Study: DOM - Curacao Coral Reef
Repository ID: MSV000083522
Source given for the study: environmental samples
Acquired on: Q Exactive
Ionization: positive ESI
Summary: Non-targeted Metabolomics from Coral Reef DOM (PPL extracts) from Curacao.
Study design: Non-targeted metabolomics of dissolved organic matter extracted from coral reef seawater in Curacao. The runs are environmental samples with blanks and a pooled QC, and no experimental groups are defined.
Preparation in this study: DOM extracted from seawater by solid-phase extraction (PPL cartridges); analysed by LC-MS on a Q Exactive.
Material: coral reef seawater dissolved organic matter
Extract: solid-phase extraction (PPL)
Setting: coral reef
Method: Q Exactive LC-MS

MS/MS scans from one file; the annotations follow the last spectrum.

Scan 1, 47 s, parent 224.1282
79.054: 11 C6H7+; 85.029: 3 C4H5O2+; 91.054: 5 C7H7+; 93.070: 37 C7H9+; 95.049: 2 C6H7O+; 97.028: 7 C5H5O2+; 111.044: 2 C6H7O2+; 113.964: 2; 119.049: 2 C8H7O+; 121.065: 22 C8H9O+; 127.039: 2 C6H7O3+ (C6H11N lost); 139.039: 1; 141.958: 2; 149.023: 2; 150.027: 3; 155.974: 4; 157.050: 3; 159.969: 2; 162.034: 2; 165.055: 43 C9H9O3+ (C3H9N lost); 171.065: 2; 177.956: 3; 182.903: 5; 186.959: 2; 189.075: 1; 200.972: 4; 204.969: 2; 224.128: 100 C12H18NO3+ (precursor)
Scan 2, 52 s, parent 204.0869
81.034: 3; 84.044: 27 C4H6NO+; 85.028: 3; 96.044: 16 C5H6NO+; 97.028: 10 C5H5O2+; 98.060: 17 C5H8NO+; 99.044: 3; 109.028: 5 C6H5O2+ (C2H9NO3 lost); 111.044: 4; 126.055: 59 C6H8NO2+ (C2H6O3 lost); 127.039: 5 C6H7O3+ (C2H7NO2 lost); 138.055: 100 C7H8NO2+ (CH6O3 lost); 144.065: 42 C6H10NO3+ (C2H4O2 lost); 162.076: 5 C6H12NO4+ (C2H2O lost); 168.065: 17 C8H10NO3+ (2 H2O lost); 186.076: 12 C8H12NO4+ (H2O lost); 204.086: 7 C8H14NO5+ (precursor)
Scan 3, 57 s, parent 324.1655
83.049: 6 C5H7O+; 84.045: 9 C4H6NO+; 85.029: 6 C4H5O2+; 87.044: 18 C4H7O2+; 88.076: 6 C4H10NO+; 94.065: 7 C6H8N+; 97.028: 6 C5H5O2+; 98.060: 13 C5H8NO+; 99.044: 7 C5H7O2+; 101.060: 6 C5H9O2+; 110.060: 9 C6H8NO+; 111.044: 6 C6H7O2+; 112.075: 7 C6H10NO+; 113.060: 8 C6H9O2+; 115.075: 6 C6H11O2+; 116.071: 19 C5H10NO2+; 122.060: 5 C7H8NO+; 130.086: 53 C6H12NO2+; 131.070: 5 C6H11O3+; 140.107: 6 C8H14NO+; 144.102: 6 C7H14NO2+; 146.081: 10 C6H12NO3+; 160.097: 7 C7H14NO3+; 164.070: 5 C9H10NO2+; 167.070: 5 C9H11O3+; 168.065: 6 C8H10NO3+; 169.049: 6 C8H9O4+; 178.107: 6 C7H16NO4+; 196.097: 6 C10H14NO3+; 224.091: 7 C11H14NO4+; 242.103: 5 C11H16NO5+ (C2H10O3 lost); 274.130: 25; 292.139: 100 C12H22NO7+ (CH4O lost); 306.100: 6; 306.154: 26 C13H24NO7+ (H2O lost); 307.095: 6
Scan 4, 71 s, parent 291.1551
83.049: 5 C5H7O+; 84.045: 3; 88.076: 18 C4H10NO+; 97.005: 4; 97.028: 4; 110.060: 4 C6H8NO+; 111.044: 4 C6H7O2+; 114.055: 3; 124.075: 3; 135.081: 4; 137.071: 32 C7H9N2O+; 138.055: 5 C7H8NO2+; 140.071: 4; 146.081: 3; 147.081: 4; 151.086: 12 C8H11N2O+; 163.085: 3; 169.097: 90 C8H13N2O2+; 170.081: 5 C8H12NO3+; 179.081: 81 C9H11N2O2+; 181.097: 21 C9H13N2O2+; 193.097: 100 C10H13N2O2+ (C2H10O4 lost); 211.108: 45 C10H15N2O3+ (C2H8O3 lost); 213.124: 3; 231.134: 7 C10H19N2O4+ (C2H4O2 lost); 232.098: 3; 246.149: 3; 249.145: 52 C10H21N2O5+ (C2H2O lost); 259.133: 4; 273.088: 4; 273.124: 10; 273.159: 9; 274.108: 4; 274.144: 4
Scan 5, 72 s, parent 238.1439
79.054: 2 C6H7+; 83.049: 2 C5H7O+; 91.054: 5 C7H7+; 97.028: 2 C5H5O2+; 99.044: 5 C5H7O2+; 105.070: 2 C8H9+; 107.085: 3 C8H11+; 108.080: 1; 111.044: 2 C6H7O2+; 113.060: 1 C6H9O2+; 117.055: 2 C5H9O3+; 117.091: 2 C6H13O2+; 119.049: 11 C8H7O+; 120.057: 1; 124.075: 1 C7H10NO+; 125.060: 2 C7H9O2+; 129.054: 2 C6H9O3+; 136.021: 2; 141.055: 4 C7H9O3+ (C6H11N lost); 150.128: 2 C10H16N+ (C3H4O3 lost); 152.071: 1 C8H10NO2+ (C5H10O lost); 153.054: 2 C8H9O3+ (C5H11N lost); 162.091: 2 C10H12NO+ (C3H8O2 lost); 164.070: 2 C9H10NO2+ (C4H10O lost); 171.065: 10; 178.086: 1 C10H12NO2+ (C3H8O lost); 179.070: 30 C10H11O3+ (C3H9N lost); 185.081: 4; 192.102: 3 C11H14NO2+ (C2H6O lost); 193.097: 1; 193.142: 2; 203.091: 2; 220.097: 15; 220.131: 5; 221.102: 2; 238.144: 100 C13H20NO3+ (precursor)
Scan 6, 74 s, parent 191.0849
78.037: 10 C2H8NS+; 81.034: 3; 86.060: 3; 87.044: 4 C4H7O2+; 97.028: 3; 99.044: 7 C5H7O2+ (C2H8N2S lost); 102.037: 17 C4H8NS+ (C3H7NO2 lost); 103.021: 54 C4H7OS+ (C3H8N2O lost); 114.038: 17 C5H8NS+ (C2H7NO2 lost); 114.055: 100 C5H8NO2+ (C2H7NS lost); 116.966: 3; 120.048: 66 C4H10NOS+ (C3H5NO lost); 131.064: 12 C5H11N2S+ (C2H4O2 lost); 132.048: 17 C5H10NOS+ (C2H5NO lost); 139.982: 5; 149.074: 51 C5H13N2OS+ (C2H2O lost); 167.977: 6; 174.058: 14 C7H12NO2S+ (NH3 lost); 191.084: 48 C7H15N2O2S+ (precursor)
Scan 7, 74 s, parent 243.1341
82.065: 2 C5H8N+; 83.049: 1 C5H7O+; 94.065: 1 C6H8N+; 96.080: 2 C6H10N+; 97.028: 1 C5H5O2+; 99.044: 1 C5H7O2+; 100.112: 1 C6H14N+; 109.064: 1 C7H9O+; 111.044: 1 C6H7O2+; 112.075: 2 C6H10NO+; 114.091: 2 C6H12NO+; 116.071: 7 C5H10NO2+; 123.080: 1 C8H11O+; 125.060: 1 C7H9O2+; 126.054: 1 C6H8NO2+; 126.091: 1 C7H12NO+; 130.086: 3 C6H12NO2+; 138.055: 1 C7H8NO2+; 140.071: 7 C7H10NO2+; 142.086: 1 C7H12NO2+; 151.074: 1; 156.101: 1 C8H14NO2+ (C3H5NO2 lost); 158.081: 1 C7H12NO3+ (C4H7NO lost); 168.064: 1; 181.098: 1 C9H13N2O2+ (C2H6O2 lost); 183.113: 1 C9H15N2O2+ (C2H4O2 lost); 184.096: 2; 197.166: 1; 199.105: 1; 199.122: 1; 201.124: 6 C9H17N2O3+ (C2H2O lost); 215.139: 1 C10H19N2O3+ (CO lost); 225.123: 2 C11H17N2O3+ (H2O lost); 225.158: 1; 226.143: 4; 243.132: 100 C11H19N2O4+ (precursor)
Scan 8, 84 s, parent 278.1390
83.049: 1 C5H7O+; 84.045: 1 C4H6NO+; 85.029: 1 C4H5O2+; 94.065: 1 C6H8N+; 98.060: 1 C5H8NO+; 99.044: 1 C5H7O2+; 111.044: 1 C6H7O2+; 120.080: 1 C8H10N+; 123.045: 1 C7H7O2+; 143.034: 1 C6H7O4+; 144.065: 2 C6H10NO3+; 146.097: 1 C10H12N+; 172.112: 1 C12H14N+; 174.091: 1 C11H12NO+; 186.127: 1 C13H16N+ (C2H4O4 lost); 196.059: 1; 200.107: 1 C13H14NO+ (C2H6O3 lost); 204.101: 1 C12H14NO2+ (C3H6O2 lost); 213.923: 1; 214.124: 1; 216.139: 1 C14H18NO+ (CH2O3 lost); 218.118: 2 C13H16NO2+ (C2H4O2 lost); 220.095: 1; 232.097: 1 C13H14NO3+ (C2H6O lost); 232.134: 2; 233.090: 1; 234.078: 1; 234.112: 1 C13H16NO3+ (C2H4O lost); 234.132: 1; 250.107: 3 C13H16NO4+ (C2H4 lost); 260.063: 1; 260.105: 1 C15H16O4+•; 260.128: 4 C15H18NO3+ (H2O lost); 260.166: 1; 261.124: 1; 278.140: 100 C15H20NO4+ (precursor)
Scan 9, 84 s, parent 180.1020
101.060: 7 C5H9O2+ (C5H5N lost); 134.096: 20 C9H12N+ (CH2O2 lost); 152.070: 7 C8H10NO2+ (C2H4 lost); 162.091: 100 C10H12NO+ (H2O lost); 180.102: 71 C10H14NO2+ (precursor)
Scan 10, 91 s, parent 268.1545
84.081: 1 C5H10N+; 93.070: 1 C7H9+; 98.096: 1 C6H12N+; 100.076: 2 C5H10NO+; 109.065: 1 C7H9O+; 124.112: 1 C8H14N+; 150.091: 1 C9H12NO+; 150.128: 1 C10H16N+; 178.086: 1 C10H12NO2+ (C4H10O2 lost); 182.118: 1 C10H16NO2+ (C4H6O2 lost); 190.123: 1 C12H16NO+ (C2H6O3 lost); 194.118: 2 C11H16NO2+ (C3H6O2 lost); 204.138: 1 C13H18NO+ (CH2O2 + H2O lost); 206.081: 1 C11H12NO3+ (C3H10O lost); 206.117: 1 C12H16NO2+ (C2H6O2 lost); 208.133: 4 C12H18NO2+ (C2H4O2 lost); 222.078: 1; 222.124: 2 C13H18O3+•; 222.148: 1 C13H20NO2+ (CH2O2 lost); 232.060: 1; 232.098: 1; 250.069: 2; 250.105: 3; 250.145: 1; 250.182: 1; 251.106: 1; 268.155: 100 C14H22NO4+ (precursor)
Scan 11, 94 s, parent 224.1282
87.044: 3; 113.964: 2; 119.049: 3; 127.039: 3; 136.076: 3 C8H10NO+ (C4H8O2 lost); 145.089: 4; 149.024: 3; 150.027: 4; 150.038: 6; 155.975: 4; 157.050: 4; 160.112: 20 C11H14N+ (CH2O2 + H2O lost); 162.092: 3; 162.128: 5 C11H16N+ (CH2O3 lost); 164.070: 2; 164.107: 12 C10H14NO+ (C2H4O2 lost); 165.103: 3; 175.061: 3; 177.957: 3; 178.087: 4 C10H12NO2+ (C2H6O lost); 178.123: 3 C11H16NO+ (CH2O2 lost); 180.102: 3 C10H14NO2+ (C2H4O lost); 188.107: 65 C12H14NO+ (2 H2O lost); 192.048: 18; 192.065: 3; 200.972: 2; 206.063: 2; 206.081: 14; 206.118: 70 C12H16NO2+ (H2O lost); 206.155: 3; 209.091: 5; 224.129: 100 C12H18NO3+ (precursor)
Scan 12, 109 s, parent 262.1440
146.097: 1 C10H12N+; 192.102: 3 C11H14NO2+ (C4H6O lost); 198.128: 1 C14H16N+ (CH2O2 + H2O lost); 202.123: 1 C13H16NO+ (C2H4O2 lost); 216.103: 1; 216.139: 1 C14H18NO+ (CH2O2 lost); 217.134: 1; 218.118: 1 C13H16NO2+ (C2H4O lost); 226.124: 1; 234.150: 1; 244.096: 1; 244.134: 2 C15H18NO2+ (H2O lost); 262.144: 100 C15H20NO3+ (precursor)
Scan 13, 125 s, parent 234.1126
83.049: 1 C5H7O+; 99.044: 1; 110.060: 1; 111.044: 1 C6H7O2+; 113.060: 1; 125.060: 1 C7H9O2+; 128.071: 1 C6H10NO2+; 140.070: 1; 148.112: 1 C10H14N+ (C3H2O3 lost); 152.070: 1; 160.076: 1; 160.112: 1 C11H14N+ (C2H2O3 lost); 162.091: 1; 170.081: 1; 173.083: 1; 174.091: 1; 175.087: 1; 181.086: 1 C10H13O3+ (C3H3N lost); 188.107: 19 C12H14NO+ (CH2O2 lost); 190.086: 1 C11H12NO2+ (C2H4O lost); 190.122: 4 C12H16NO+ (CO2 lost); 190.140: 1; 192.102: 1 C11H14NO2+ (C2H2O lost); 199.096: 2; 206.117: 3 C12H16NO2+ (CO lost); 216.048: 1; 216.066: 1; 216.102: 6 C13H14NO2+ (H2O lost); 216.138: 3; 217.108: 1; 234.112: 100 C13H16NO3+ (precursor)
Scan 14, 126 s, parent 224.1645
110.097: 1 C7H12N+; 124.112: 1; 148.112: 13 C10H14N+ (C3H8O2 lost); 150.091: 1 C9H12NO+ (C4H10O lost); 160.112: 1; 164.107: 1; 178.086: 2; 178.122: 1 C11H16NO+ (C2H6O lost); 180.101: 1; 188.107: 2; 206.080: 4; 206.118: 5; 206.154: 26 C13H20NO+ (H2O lost); 224.164: 100 C13H22NO2+ (precursor)
Scan 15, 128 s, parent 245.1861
83.086: 4 C6H11+; 100.112: 98 C6H14N+; 117.139: 8 C6H17N2+; 209.165: 24 C12H21N2O+ (2 H2O lost); 210.149: 4 C12H20NO2+ (H2O + NH3 lost); 227.175: 11 C12H23N2O2+ (H2O lost); 245.186: 100 C12H25N2O3+ (precursor)
Scan 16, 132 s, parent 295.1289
83.049: 2 C5H7O+; 109.065: 2 C7H9O+; 110.060: 2 C6H8NO+; 124.076: 2 C7H10NO+; 138.055: 2 C7H8NO2+; 138.091: 3 C8H12NO+; 140.070: 3 C7H10NO2+; 148.112: 3 C10H14N+; 151.087: 2 C8H11N2O+; 161.095: 2 C11H13O+; 177.090: 2 C11H13O2+; 186.076: 2 C8H12NO4+; 188.107: 2 C12H14NO+; 189.090: 2 C12H13O2+; 206.118: 3 C12H16NO2+ (C2H3NO3 lost); 207.113: 4 C11H15N2O2+ (C3H4O3 lost); 217.098: 2; 218.081: 2 C12H12NO3+ (C2H7NO2 lost); 231.115: 5; 232.097: 3 C13H14NO3+ (CH5NO2 lost); 233.092: 3 C12H13N2O3+ (C2H6O2 lost); 233.129: 10 C13H17N2O2+ (CH2O3 lost); 234.112: 2 C13H16NO3+ (CH3NO2 lost); 235.107: 2 C12H15N2O3+ (C2H4O2 lost); 249.124: 4; 250.108: 3 C13H16NO4+ (CH3NO lost); 251.102: 2 C12H15N2O4+ (C2H4O lost); 251.140: 3; 259.107: 9 C14H15N2O3+ (2 H2O lost); 260.092: 2 C14H14NO4+ (H2O + NH3 lost); 277.035: 2; 277.081: 6; 277.118: 28 C14H17N2O4+ (H2O lost); 277.155: 6; 278.101: 7; 295.130: 100 C14H19N2O5+ (precursor)
Scan 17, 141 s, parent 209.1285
89.060: 5; 124.076: 14 C7H10NO+ (C4H7NO lost); 148.112: 5 C10H14N+ (CH3NO2 lost); 162.079: 4; 176.094: 8; 191.118: 100 C11H15N2O+ (H2O lost); 209.129: 91 C11H17N2O2+ (precursor)
Scan 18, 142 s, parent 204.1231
81.070: 18 C6H9+; 83.049: 6 C5H7O+; 85.065: 3; 88.076: 13; 97.065: 13 C6H9O+; 98.060: 7; 99.081: 11 C6H11O+; 109.065: 18 C7H9O+ (C2H9NO3 lost); 111.044: 3; 111.068: 9; 112.076: 14; 115.075: 9 C6H11O2+ (C3H7NO2 lost); 123.080: 8 C8H11O+ (CH7NO3 lost); 126.055: 3; 126.091: 100; 127.075: 16 C7H11O2+ (C2H7NO2 lost); 129.091: 27 C7H13O2+ (C2H5NO2 lost); 138.055: 4; 140.070: 8; 141.091: 53 C8H13O2+ (CH5NO2 lost); 144.102: 5; 151.075: 10 C9H11O2+ (2 H2O + NH3 lost); 154.086: 84 C8H12NO2+ (CH6O2 lost); 158.118: 17 C8H16NO2+ (CH2O2 lost); 162.128: 17; 169.086: 39 C9H13O3+ (H2O + NH3 lost); 186.091: 5; 186.112: 4; 186.128: 5; 187.096: 18 C9H15O4+ (NH3 lost); 204.122: 33 C9H18NO4+ (precursor)

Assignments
1 (224.1282): Ion formula C12H18NO3+; adduct and structure open. Confidence 0.99.
2 (204.0869): Ion formula C8H14NO5+; adduct and structure open. May be an in-source fragment. Confidence 1.00.
3 (324.1655): Ion formula C13H26NO8+; adduct and structure open. Confidence 1.00.
4 (291.1551): Likely formula C12H22N2O6 ([M+H]+, ion C12H23N2O6+).
5 (238.1439): Ion formula C13H20NO3+; adduct and structure open. Confidence 1.00.
6 (191.0849): Likely formula C7H14N2O2S ([M+H]+, ion C7H15N2O2S+).
Candidates for C7H14N2O2S [M+H]+, with the chance of each: S-[2-(3-aminopropanoylamino)ethyl] ethanethioate, CC(=O)SCCNC(=O)CCN 0.38; CC(=O)NCCC(=O)SCCN (in silico) 0.04; other 0.58
7 (243.1341): Ion formula C11H19N2O4+; adduct and structure open. Confidence 1.00.
8 (278.1390): Ion formula C15H20NO4+; adduct and structure open. Confidence 0.99.
9 (180.1020): Ion formula C10H14NO2+; adduct and structure open. Confidence 1.00.
10 (268.1545): Ion formula C14H22NO4+; adduct and structure open. Confidence 0.98.
11 (224.1282): Ion formula C12H18NO3+; adduct and structure open. Confidence 1.00.
12 (262.1440): Ion formula C15H20NO3+; adduct and structure open.
13 (234.1126): Ion formula C13H16NO3+; adduct and structure open.
14 (224.1645): Likely formula C13H21NO2 ([M+H]+, ion C13H22NO2+). Confidence 0.86.
15 (245.1861): Likely formula C12H24N2O3 ([M+H]+, ion C12H25N2O3+). Confidence 0.99.
Candidates for C12H24N2O3 [M+H]+, with the chance of each: 6-(6-aminohexylamino)-6-oxohexanoic acid, NCCCCCCNC(=O)CCCCC(=O)O (in silico) 0.22; other 0.78
16 (295.1289): Ion formula C14H19N2O5+; adduct and structure open. Confidence 1.00.
17 (209.1285): Ion formula C11H17N2O2+; adduct and structure open.
18 (204.1231): Ion formula C9H18NO4+; adduct and structure open.
